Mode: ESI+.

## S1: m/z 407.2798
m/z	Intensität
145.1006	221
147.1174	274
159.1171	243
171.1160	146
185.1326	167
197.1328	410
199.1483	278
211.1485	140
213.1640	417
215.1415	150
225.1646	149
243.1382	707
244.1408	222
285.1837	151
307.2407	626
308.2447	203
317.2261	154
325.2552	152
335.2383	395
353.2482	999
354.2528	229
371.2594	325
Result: [M+H]+ of 3-alpha-7-beta-12-keto (C24H38O5); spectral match. CC(CCC(=O)O)C1CCC2C3C(O)CC4CC(O)CCC4(C)C3CC(=O)C12C. Class: Lipids and lipid-like molecules / Steroids and steroid derivatives. Eluted at 4.9 min.
Peak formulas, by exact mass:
- 371.2594: C24H35O3+ (2 H2O lost)
- 353.2482: C24H33O2+ (3 H2O lost)
- 335.2383: C24H31O+ (H8O4 lost)
- 317.2261: C24H29+ (H10O5 lost)
- 213.1640: C16H21+
- 211.1485: C16H19+
- 199.1483: C15H19+
- 197.1328: C15H17+
- 185.1326: C14H17+
- 171.1160: C13H15+
- 159.1171: C12H15+
- 147.1174: C11H15+
- 145.1006: C11H13+

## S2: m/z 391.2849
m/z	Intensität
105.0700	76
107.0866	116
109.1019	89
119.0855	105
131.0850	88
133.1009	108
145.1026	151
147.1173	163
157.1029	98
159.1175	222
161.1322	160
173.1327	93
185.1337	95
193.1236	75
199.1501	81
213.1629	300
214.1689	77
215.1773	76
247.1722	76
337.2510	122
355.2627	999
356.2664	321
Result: [M+H-H2O]+ of C24H40O5: cholic acid, CC(CCC(=O)O)C1CCC2C3C(O)CC4CC(O)CCC4(C)C3CC(O)C12C, or an isomer much like it. Likely class: Steroids and steroid derivatives. Eluted at 5.2 min.
Peak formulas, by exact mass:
- 355.2627: C24H35O2+ (2 H2O lost)
- 185.1337: C14H17+
- 173.1327: C13H17+
- 161.1322: C12H17+
- 159.1175: C12H15+
- 147.1173: C11H15+
- 133.1009: C10H13+
- 131.0850: C10H11+
- 119.0855: C9H11+
- 109.1019: C8H13+
- 107.0866: C8H11+
- 105.0700: C8H9+
Candidates, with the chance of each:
- 3alpha,12alpha-Dihydroxy-5beta-chol-8-en-24-oic Acid, CC(CCC(=O)O)C1CCC2C3=C(CC(O)C21C)C1(C)CCC(O)CC1CC3 as [M+H]+ 16%
- cholic acid, CC(CCC(=O)O)C1CCC2C3C(O)CC4CC(O)CCC4(C)C3CC(O)C12C as [M+H-H2O]+ 10%
- avicholic acid, CC(CCC(=O)O)C1C(O)CC2C3C(O)CC4CC(O)CCC4(C)C3CCC21C as [M+H-H2O]+ 3%
- not listed 71%

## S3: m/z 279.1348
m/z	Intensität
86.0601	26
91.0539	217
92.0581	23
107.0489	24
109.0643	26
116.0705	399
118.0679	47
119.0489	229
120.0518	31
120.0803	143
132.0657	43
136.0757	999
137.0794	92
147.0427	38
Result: C14H18N2O4, [M+H]+: tyrosyl-proline or an isomer (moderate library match). c1(O)ccc(CC(N)C(=O)N2CCCC2C(=O)O)cc1. Class: Carboxylic acids and derivatives. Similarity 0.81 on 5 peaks. Eluted at 0.7 min.
Peak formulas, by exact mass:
- 136.0757: C8H10NO+
- 119.0489: C8H7O+
- 116.0705: C5H10NO2+
- 91.0539: C7H7+

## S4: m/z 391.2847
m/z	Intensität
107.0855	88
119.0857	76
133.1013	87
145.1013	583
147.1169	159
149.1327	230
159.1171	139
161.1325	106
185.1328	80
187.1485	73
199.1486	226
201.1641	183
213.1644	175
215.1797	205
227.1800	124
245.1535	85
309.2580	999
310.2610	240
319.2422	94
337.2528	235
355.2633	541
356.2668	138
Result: Putatively 12-Ketolithocholic acid (C24H38O4, [M+H]+): CC(CCC(=O)O)C1CCC2C3CCC4CC(O)CCC4(C)C3CC(=O)C12C. Compound class: Lipids and lipid-like molecules > Steroids and steroid derivatives. Eluted at 5.6 min.
Peak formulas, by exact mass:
- 355.2633: C24H35O2+ (2 H2O lost)
- 337.2528: C24H33O+ (3 H2O lost)
- 319.2422: C24H31+ (H8O4 lost)
- 309.2580: C23H33+ (CH6O4 lost)
- 245.1535: C16H21O2+
- 227.1800: C17H23+
- 215.1797: C16H23+
- 213.1644: C16H21+
- 201.1641: C15H21+
- 199.1486: C15H19+
- 187.1485: C14H19+
- 185.1328: C14H17+
- 161.1325: C12H17+
- 159.1171: C12H15+
- 149.1327: C11H17+
- 147.1169: C11H15+
- 145.1013: C11H13+
- 133.1013: C10H13+
- 119.0857: C9H11+
- 107.0855: C8H11+

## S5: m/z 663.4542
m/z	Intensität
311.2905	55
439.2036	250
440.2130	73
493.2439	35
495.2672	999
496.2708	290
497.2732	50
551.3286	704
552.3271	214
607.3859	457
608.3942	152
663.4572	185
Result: Neutral formula C42H63O4P ([M+H]+); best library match Tris(2,4-di-tert-butylphenyl)phosphate, SMILES CC(C)(C)c1ccc(OP(=O)(Oc2ccc(C(C)(C)C)cc2C(C)(C)C)Oc2ccc(C(C)(C)C)cc2C(C)(C)C)c(C(C)(C)C)c1. (Organic acids and derivatives > Organic phosphoric acids and derivatives). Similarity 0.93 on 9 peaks. Eluted at 11.2 min.
Peak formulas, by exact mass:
- 663.4572: C42H64O4P+ (precursor)
- 551.3286: C34H48O4P+
- 495.2672: C30H40O4P+
- 439.2036: C26H32O4P+

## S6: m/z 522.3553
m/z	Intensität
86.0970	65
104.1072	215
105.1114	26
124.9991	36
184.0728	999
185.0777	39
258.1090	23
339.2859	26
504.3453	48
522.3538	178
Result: Fragments are those of a lysophosphatidylcholine. Mass fits LPC 18:1, C26H52NO7P, as [M+H]+. Eluted at 6.6 min.
Peak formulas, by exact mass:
- 522.3538: C26H53NO7P+ (precursor)
- 504.3453: C26H51NO6P+ (H2O lost)
- 184.0728: C5H15NO4P+
- 104.1072: C5H14NO+
- 86.0970: C5H12N+

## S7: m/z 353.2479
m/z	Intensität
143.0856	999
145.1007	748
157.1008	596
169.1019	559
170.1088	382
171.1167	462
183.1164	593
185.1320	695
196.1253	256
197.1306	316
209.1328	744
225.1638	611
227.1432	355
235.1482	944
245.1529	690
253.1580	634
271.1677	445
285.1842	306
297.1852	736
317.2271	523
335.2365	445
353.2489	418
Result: Ion formula C24H33O2+; adduct and structure open. Likely class: Steroids and steroid derivatives. Possibly formed in the source. Eluted at 4.9 min.
Peak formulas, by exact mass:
- 353.2489: C24H33O2+ (precursor)
- 335.2365: C24H31O+ (H2O lost)
- 317.2271: C24H29+ (2 H2O lost)
- 297.1852: C20H25O2+ (C4H8 lost)
- 285.1842: C19H25O2+ (C5H8 lost)
- 253.1580: C18H21O+
- 245.1529: C16H21O2+
- 235.1482: C18H19+
- 227.1432: C16H19O+
- 225.1638: C17H21+
- 209.1328: C16H17+
- 196.1253: C15H16+•
- 185.1320: C14H17+
- 183.1164: C14H15+
- 171.1167: C13H15+
- 170.1088: C13H14+•
- 169.1019: C13H13+
- 157.1008: C12H13+
- 145.1007: C11H13+
- 143.0856: C11H11+

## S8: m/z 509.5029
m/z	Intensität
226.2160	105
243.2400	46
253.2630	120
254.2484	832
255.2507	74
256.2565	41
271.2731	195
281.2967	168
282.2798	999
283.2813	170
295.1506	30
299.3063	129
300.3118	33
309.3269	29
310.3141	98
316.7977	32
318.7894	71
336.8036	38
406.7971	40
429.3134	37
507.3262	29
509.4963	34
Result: Likely formula C32H64N2O2 ([M+H]+, ion C32H65N2O2+). Likely class: Fatty Acyls. Eluted at 10.6 min.
Peak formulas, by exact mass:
- 299.3063: C18H39N2O+
- 282.2798: C18H36NO+
- 254.2484: C16H32NO+
- 253.2630: C16H33N2+
- 226.2160: C14H28NO+
Candidates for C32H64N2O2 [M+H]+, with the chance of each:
- N-[2-(tetradecanoylamino)ethyl]hexadecanamide, CCCCCCCCCCCCCCCC(=O)NCCNC(=O)CCCCCCCCCCCCC 50%
- not listed 50%

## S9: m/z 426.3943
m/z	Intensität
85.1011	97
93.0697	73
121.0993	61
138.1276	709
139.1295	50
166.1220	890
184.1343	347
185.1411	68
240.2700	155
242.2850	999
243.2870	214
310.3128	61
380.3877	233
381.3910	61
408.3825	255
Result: Likely formula C26H51NO3 ([M+H]+, ion C26H52NO3+). Likely class: Fatty Acyls. Eluted at 8.6 min.
Peak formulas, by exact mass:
- 408.3825: C26H50NO2+ (H2O lost)
- 380.3877: C25H50NO+ (CH2O2 lost)
- 242.2850: C16H36N+
- 184.1343: C10H18NO2+
- 166.1220: C10H16NO+
- 138.1276: C9H16N+
- 93.0697: C7H9+
- 85.1011: C6H13+
Candidates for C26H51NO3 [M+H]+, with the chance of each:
- CCCCCCCCCCCCCCCCNC(=O)CCCCCCCCC(=O)O (in silico) 18%
- not listed 82%

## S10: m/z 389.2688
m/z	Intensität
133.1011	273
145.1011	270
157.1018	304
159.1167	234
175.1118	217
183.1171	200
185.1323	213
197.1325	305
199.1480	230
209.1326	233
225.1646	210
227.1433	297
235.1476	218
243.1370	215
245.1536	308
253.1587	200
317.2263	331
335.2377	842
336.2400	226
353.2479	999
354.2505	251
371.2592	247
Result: Ion formula C24H37O4+; adduct and structure open. Likely class: Steroids and steroid derivatives. Eluted at 4.9 min.
Peak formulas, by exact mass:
- 371.2592: C24H35O3+ (H2O lost)
- 353.2479: C24H33O2+ (2 H2O lost)
- 335.2377: C24H31O+ (3 H2O lost)
- 317.2263: C24H29+ (H8O4 lost)
- 245.1536: C16H21O2+
- 227.1433: C16H19O+
- 225.1646: C17H21+
- 209.1326: C16H17+
- 199.1480: C15H19+
- 197.1325: C15H17+
- 185.1323: C14H17+
- 183.1171: C14H15+
- 175.1118: C12H15O+
- 159.1167: C12H15+
- 157.1018: C12H13+
- 145.1011: C11H13+
- 133.1011: C10H13+

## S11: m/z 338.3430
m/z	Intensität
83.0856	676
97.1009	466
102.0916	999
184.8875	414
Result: Ion formula C22H44NO+; adduct and structure open. Eluted at 9.8 min.
Peak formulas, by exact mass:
- 102.0916: C5H12NO+
- 97.1009: C7H13+
- 83.0856: C6H11+

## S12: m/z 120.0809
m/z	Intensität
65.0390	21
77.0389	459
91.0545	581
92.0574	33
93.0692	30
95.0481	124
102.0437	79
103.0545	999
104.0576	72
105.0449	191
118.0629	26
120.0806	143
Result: Ion formula C8H10N+; adduct and structure open. Eluted at 0.5 min.
Peak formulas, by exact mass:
- 120.0806: C8H10N+ (precursor)
- 103.0545: C8H7+ (NH3 lost)
- 91.0545: C7H7+ (CH3N lost)
- 77.0389: C6H5+ (C2H5N lost)

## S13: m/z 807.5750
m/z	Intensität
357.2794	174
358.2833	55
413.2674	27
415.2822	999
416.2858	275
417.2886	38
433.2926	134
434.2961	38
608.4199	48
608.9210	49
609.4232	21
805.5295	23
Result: Ion formula C48H80NaO8+; adduct and structure open. Likely class: Steroids and steroid derivatives. Eluted at 6.0 min.
Peak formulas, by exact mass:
- 433.2926: C24H42NaO5+
- 415.2822: C24H40NaO4+
- 357.2794: C24H37O2+

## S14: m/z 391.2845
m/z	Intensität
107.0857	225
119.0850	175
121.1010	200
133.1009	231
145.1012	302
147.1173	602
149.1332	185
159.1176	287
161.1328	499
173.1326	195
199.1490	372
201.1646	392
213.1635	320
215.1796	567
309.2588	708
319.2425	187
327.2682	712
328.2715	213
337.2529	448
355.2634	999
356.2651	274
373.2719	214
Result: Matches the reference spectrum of 12-Ketolithocholic acid. Formula C24H38O4, ion [M+H]+, structure CC(CCC(=O)O)C1CCC2C3CCC4CC(O)CCC4(C)C3CC(=O)C12C. (Lipids and lipid-like molecules > Steroids and steroid derivatives). Eluted at 5.4 min.
Peak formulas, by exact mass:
- 355.2634: C24H35O2+ (2 H2O lost)
- 337.2529: C24H33O+ (3 H2O lost)
- 327.2682: C23H35O+ (CH2O2 + H2O lost)
- 319.2425: C24H31+ (H8O4 lost)
- 309.2588: C23H33+ (CH6O4 lost)
- 215.1796: C16H23+
- 213.1635: C16H21+
- 201.1646: C15H21+
- 199.1490: C15H19+
- 173.1326: C13H17+
- 161.1328: C12H17+
- 159.1176: C12H15+
- 149.1332: C11H17+
- 147.1173: C11H15+
- 145.1012: C11H13+
- 133.1009: C10H13+
- 121.1010: C9H13+
- 119.0850: C9H11+
- 107.0857: C8H11+

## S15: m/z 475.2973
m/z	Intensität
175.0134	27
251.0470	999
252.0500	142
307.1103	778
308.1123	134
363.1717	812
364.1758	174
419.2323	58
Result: Likely formula C28H43O4P ([M+H]+, ion C28H44O4P+). Likely class: Organic phosphoric acids and derivatives. Eluted at 8.2 min.
Peak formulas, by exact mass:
- 363.1717: C20H28O4P+
- 307.1103: C16H20O4P+
- 251.0470: C12H12O4P+
Candidates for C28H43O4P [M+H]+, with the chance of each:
- bis(2,4-ditert-butylphenyl) hydrogen phosphate, CC(C)(C)c1ccc(OP(=O)(O)Oc2ccc(C(C)(C)C)cc2C(C)(C)C)c(C(C)(C)C)c1 30%
- bis(2,6-ditert-butylphenyl) hydrogen phosphate, CC(C)(C)c1cccc(C(C)(C)C)c1OP(=O)(O)Oc1c(C(C)(C)C)cccc1C(C)(C)C 7%
- CC(C)(C)CC(C)(C)c1ccc(OP(=O)(O)Oc2ccc(C(C)(C)CC(C)(C)C)cc2)cc1 4%
- bis(3,5-ditert-butylphenyl) hydrogen phosphate, CC(C)(C)c1cc(OP(=O)(O)Oc2cc(C(C)(C)C)cc(C(C)(C)C)c2)cc(C(C)(C)C)c1 3%
- not listed 56%

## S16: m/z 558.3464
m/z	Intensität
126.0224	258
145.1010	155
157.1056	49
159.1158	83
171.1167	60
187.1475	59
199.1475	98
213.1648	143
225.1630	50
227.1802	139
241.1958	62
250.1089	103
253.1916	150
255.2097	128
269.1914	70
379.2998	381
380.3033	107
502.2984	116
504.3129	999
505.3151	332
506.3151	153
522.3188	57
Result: Level 3: related to the [M+H]+ ion of a known compound, CC(CCC(O)C(C)C(=O)NCCS(=O)(=O)O)C1CCC2C3C(O)CC4CC(O)CCC4(C)C3CC(O)C12C, with -O (-15.9949 Da). Likely C29H51NO7S, observed as [M+H]+. Treat the relationship as a lead only. Eluted at 5.1 min.
Peak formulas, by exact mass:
- 504.3129: C29H46NO4S+ (3 H2O lost)
- 379.2998: C27H39O+
- 241.1958: C18H25+
- 227.1802: C17H23+
- 225.1630: C17H21+
- 213.1648: C16H21+
- 199.1475: C15H19+
- 187.1475: C14H19+
- 171.1167: C13H15+
- 145.1010: C11H13+
- 126.0224: C2H8NO3S+

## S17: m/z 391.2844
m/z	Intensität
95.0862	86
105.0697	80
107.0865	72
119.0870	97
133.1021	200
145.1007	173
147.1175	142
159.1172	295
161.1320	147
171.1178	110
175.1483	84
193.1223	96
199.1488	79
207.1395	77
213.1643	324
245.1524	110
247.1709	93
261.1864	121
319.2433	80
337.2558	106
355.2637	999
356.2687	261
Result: Putatively cholic acid (C24H40O5, [M+H-H2O]+): CC(CCC(=O)O)C1CCC2C3C(O)CC4CC(O)CCC4(C)C3CC(O)C12C The spectrum does not separate it from CC(CCC(=O)O)C1CCC2(O)C3C(O)CC4CC(O)CCC4(C)C3CCC12C. Compound class: Lipids and lipid-like molecules > Steroids and steroid derivatives. Eluted at 5.2 min.
Peak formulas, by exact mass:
- 355.2637: C24H35O2+ (2 H2O lost)
- 319.2433: C24H31+ (H8O4 lost)
- 213.1643: C16H21+
- 199.1488: C15H19+
- 193.1223: C12H17O2+
- 175.1483: C13H19+
- 171.1178: C13H15+
- 161.1320: C12H17+
- 159.1172: C12H15+
- 147.1175: C11H15+
- 145.1007: C11H13+
- 133.1021: C10H13+
- 107.0865: C8H11+
- 105.0697: C8H9+
- 95.0862: C7H11+

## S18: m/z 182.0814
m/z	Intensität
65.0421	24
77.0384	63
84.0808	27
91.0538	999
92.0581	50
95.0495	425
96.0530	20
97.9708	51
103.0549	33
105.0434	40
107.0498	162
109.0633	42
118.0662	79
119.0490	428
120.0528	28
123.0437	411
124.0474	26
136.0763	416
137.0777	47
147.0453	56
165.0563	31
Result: Tyrosine, C9H11NO3, [M+H]+, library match (level 2). SMILES NC(Cc1ccc(O)cc1)C(=O)O. Belongs to Carboxylic acids and derivatives. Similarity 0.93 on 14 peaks. Eluted at 0.3 min.
Peak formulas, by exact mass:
- 136.0763: C8H10NO+ tyrosine immonium
- 123.0437: C7H7O2+ (C2H5NO lost)
- 119.0490: C8H7O+ (CH5NO2 lost)
- 118.0662: C8H8N+ (CH2O2 + H2O lost)
- 107.0498: C7H7O+ hydroxybenzyl
- 103.0549: C8H7+ (CH5NO3 lost)
- 95.0495: C6H7O+ (piece *c1ccc(O)cc1)
- 91.0538: C7H7+ benzyl/tropylium
- 77.0384: C6H5+ phenyl

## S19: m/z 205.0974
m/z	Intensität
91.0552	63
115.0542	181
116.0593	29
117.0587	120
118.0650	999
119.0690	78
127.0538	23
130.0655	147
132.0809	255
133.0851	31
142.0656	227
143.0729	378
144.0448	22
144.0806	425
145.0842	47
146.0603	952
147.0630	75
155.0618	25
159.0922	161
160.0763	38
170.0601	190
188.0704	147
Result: [M+H]+ of Tryptophan (C11H12N2O2); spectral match. NC(Cc1c[nH]c2ccccc12)C(=O)O. Class: Indoles and derivatives. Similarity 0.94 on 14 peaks. Eluted at 0.9 min.
Peak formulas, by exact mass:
- 188.0704: C11H10NO2+ (NH3 lost)
- 170.0601: C11H8NO+ (H2O + NH3 lost)
- 159.0922: C10H11N2+ tryptophan immonium
- 146.0603: C9H8NO+ (C2H5NO lost)
- 144.0806: C10H10N+ (CH3NO2 lost)
- 143.0729: C10H9N+•
- 142.0656: C10H8N+ (CH5NO2 lost)
- 132.0809: C9H10N+ (piece *Cc1c[nH]c2ccccc12)
- 130.0655: C9H8N+ indolylmethyl (quinolinium)
- 127.0538: C10H7+ (CH6N2O2 lost)
- 118.0650: C8H8N+ (piece *c1c[nH]c2ccccc12)
- 115.0542: C9H7+ (C2H6N2O2 lost)
- 91.0552: C7H7+

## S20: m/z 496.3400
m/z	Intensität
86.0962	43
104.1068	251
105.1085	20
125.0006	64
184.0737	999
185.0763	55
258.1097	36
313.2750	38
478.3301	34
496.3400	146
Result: LPC 16:0, C24H50NO7P, [M+H]+; lysophosphatidylcholine by its class-specific fragments. Eluted at 6.5 min.
Peak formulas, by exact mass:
- 496.3400: C24H51NO7P+ (precursor)
- 184.0737: C5H15NO4P+
- 125.0006: C2H6O4P+
- 104.1068: C5H14NO+
- 86.0962: C5H12N+

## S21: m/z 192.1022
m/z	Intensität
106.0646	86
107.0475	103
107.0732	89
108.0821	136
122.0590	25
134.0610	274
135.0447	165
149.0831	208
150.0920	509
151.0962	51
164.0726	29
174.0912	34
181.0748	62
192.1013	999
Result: Ion formula C11H14NO2+; adduct and structure open. Likely class: Pyridines and derivatives. Eluted at 2.5 min.
Peak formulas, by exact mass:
- 192.1013: C11H14NO2+ (precursor)
- 174.0912: C11H12NO+ (H2O lost)
- 150.0920: C9H12NO+ (C2H2O lost)
- 149.0831: C9H11NO+•
- 135.0447: C8H7O2+ (C3H7N lost)
- 134.0610: C8H8NO+ (C3H6O lost)
- 107.0732: C7H9N+•
- 106.0646: C7H8N+ (C4H6O2 lost)

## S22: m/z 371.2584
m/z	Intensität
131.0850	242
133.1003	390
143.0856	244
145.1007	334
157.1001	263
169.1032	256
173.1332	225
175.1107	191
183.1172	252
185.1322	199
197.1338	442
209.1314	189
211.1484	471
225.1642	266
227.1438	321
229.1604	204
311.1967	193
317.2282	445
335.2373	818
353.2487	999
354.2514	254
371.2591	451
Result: Ion formula C24H35O3+; adduct and structure open. Likely class: Steroids and steroid derivatives. Possibly formed in the source. Eluted at 4.9 min.
Peak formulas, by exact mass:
- 371.2591: C24H35O3+ (precursor)
- 353.2487: C24H33O2+ (H2O lost)
- 335.2373: C24H31O+ (2 H2O lost)
- 227.1438: C16H19O+
- 225.1642: C17H21+
- 211.1484: C16H19+
- 185.1322: C14H17+
- 183.1172: C14H15+
- 173.1332: C13H17+
- 145.1007: C11H13+
- 143.0856: C11H11+
- 133.1003: C10H13+
- 131.0850: C10H11+

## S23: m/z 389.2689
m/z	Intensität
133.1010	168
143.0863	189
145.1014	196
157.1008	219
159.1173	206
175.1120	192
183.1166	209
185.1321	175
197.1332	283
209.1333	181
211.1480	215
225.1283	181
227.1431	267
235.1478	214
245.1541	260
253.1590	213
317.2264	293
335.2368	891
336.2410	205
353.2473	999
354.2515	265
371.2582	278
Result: Ion formula C24H37O4+; adduct and structure open. Likely class: Steroids and steroid derivatives. Eluted at 4.8 min.
Peak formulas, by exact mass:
- 371.2582: C24H35O3+ (H2O lost)
- 353.2473: C24H33O2+ (2 H2O lost)
- 335.2368: C24H31O+ (3 H2O lost)
- 317.2264: C24H29+ (H8O4 lost)
- 245.1541: C16H21O2+
- 227.1431: C16H19O+
- 211.1480: C16H19+
- 209.1333: C16H17+
- 197.1332: C15H17+
- 185.1321: C14H17+
- 183.1166: C14H15+
- 175.1120: C12H15O+
- 159.1173: C12H15+
- 157.1008: C12H13+
- 145.1014: C11H13+
- 143.0863: C11H11+
- 133.1010: C10H13+

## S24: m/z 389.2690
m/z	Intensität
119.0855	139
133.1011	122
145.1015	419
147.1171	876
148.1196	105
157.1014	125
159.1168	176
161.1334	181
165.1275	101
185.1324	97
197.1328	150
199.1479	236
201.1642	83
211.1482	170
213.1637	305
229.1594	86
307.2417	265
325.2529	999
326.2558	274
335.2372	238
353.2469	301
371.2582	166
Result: Ion formula C24H37O4+; adduct and structure open. Likely class: Steroids and steroid derivatives. Eluted at 5.7 min.
Peak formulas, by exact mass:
- 371.2582: C24H35O3+ (H2O lost)
- 353.2469: C24H33O2+ (2 H2O lost)
- 335.2372: C24H31O+ (3 H2O lost)
- 325.2529: C23H33O+ (CH2O2 + H2O lost)
- 307.2417: C23H31+ (CH6O4 lost)
- 229.1594: C16H21O+
- 213.1637: C16H21+
- 211.1482: C16H19+
- 201.1642: C15H21+
- 199.1479: C15H19+
- 197.1328: C15H17+
- 185.1324: C14H17+
- 165.1275: C11H17O+
- 161.1334: C12H17+
- 159.1168: C12H15+
- 157.1014: C12H13+
- 147.1171: C11H15+
- 145.1015: C11H13+
- 133.1011: C10H13+
- 119.0855: C9H11+

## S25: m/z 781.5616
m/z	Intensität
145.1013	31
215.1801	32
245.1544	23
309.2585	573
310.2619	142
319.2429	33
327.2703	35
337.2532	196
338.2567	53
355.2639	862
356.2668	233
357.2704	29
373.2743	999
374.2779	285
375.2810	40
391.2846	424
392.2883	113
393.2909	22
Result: Ion formula C48H77O8+; adduct and structure open. Likely class: Steroids and steroid derivatives. Eluted at 5.7 min.
Peak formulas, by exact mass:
- 391.2846: C24H39O4+
- 373.2743: C24H37O3+
- 355.2639: C24H35O2+
- 337.2532: C24H33O+
- 309.2585: C23H33+

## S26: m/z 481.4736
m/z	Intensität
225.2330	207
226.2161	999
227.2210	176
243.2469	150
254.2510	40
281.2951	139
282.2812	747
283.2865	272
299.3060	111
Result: Likely formula C30H60N2O2 ([M+H]+, ion C30H61N2O2+). Eluted at 10.0 min.
Peak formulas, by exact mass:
- 299.3060: C18H39N2O+
- 281.2951: C18H37N2+
- 226.2161: C14H28NO+
- 225.2330: C14H29N2+
Candidates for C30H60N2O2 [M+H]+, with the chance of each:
- CCCCCCCCCCCCCCCC(=O)NCCNC(=O)CCCCCCCCCCC (in silico) 18%
- not listed 82%

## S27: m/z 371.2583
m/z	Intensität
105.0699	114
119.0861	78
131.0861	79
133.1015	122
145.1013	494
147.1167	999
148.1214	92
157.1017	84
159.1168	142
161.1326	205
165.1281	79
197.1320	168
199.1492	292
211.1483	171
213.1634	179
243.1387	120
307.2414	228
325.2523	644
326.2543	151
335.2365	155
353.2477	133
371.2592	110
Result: Ion formula C24H35O3+; adduct and structure open. Likely class: Steroids and steroid derivatives. Eluted at 5.7 min.
Peak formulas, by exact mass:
- 371.2592: C24H35O3+ (precursor)
- 353.2477: C24H33O2+ (H2O lost)
- 335.2365: C24H31O+ (2 H2O lost)
- 325.2523: C23H33O+ (CH2O2 lost)
- 307.2414: C23H31+ (CH2O2 + H2O lost)
- 243.1387: C16H19O2+
- 213.1634: C16H21+
- 211.1483: C16H19+
- 199.1492: C15H19+
- 197.1320: C15H17+
- 165.1281: C11H17O+
- 161.1326: C12H17+
- 159.1168: C12H15+
- 157.1017: C12H13+
- 147.1167: C11H15+
- 145.1013: C11H13+
- 133.1015: C10H13+
- 131.0861: C10H11+
- 119.0861: C9H11+
- 105.0699: C8H9+

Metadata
Organism: Acinonyx jubatus
Mass spectrometer: maXis
Study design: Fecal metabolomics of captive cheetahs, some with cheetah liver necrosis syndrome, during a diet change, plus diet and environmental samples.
This injection: time: day 3 of diet change; health: healthy; material: feces
Title: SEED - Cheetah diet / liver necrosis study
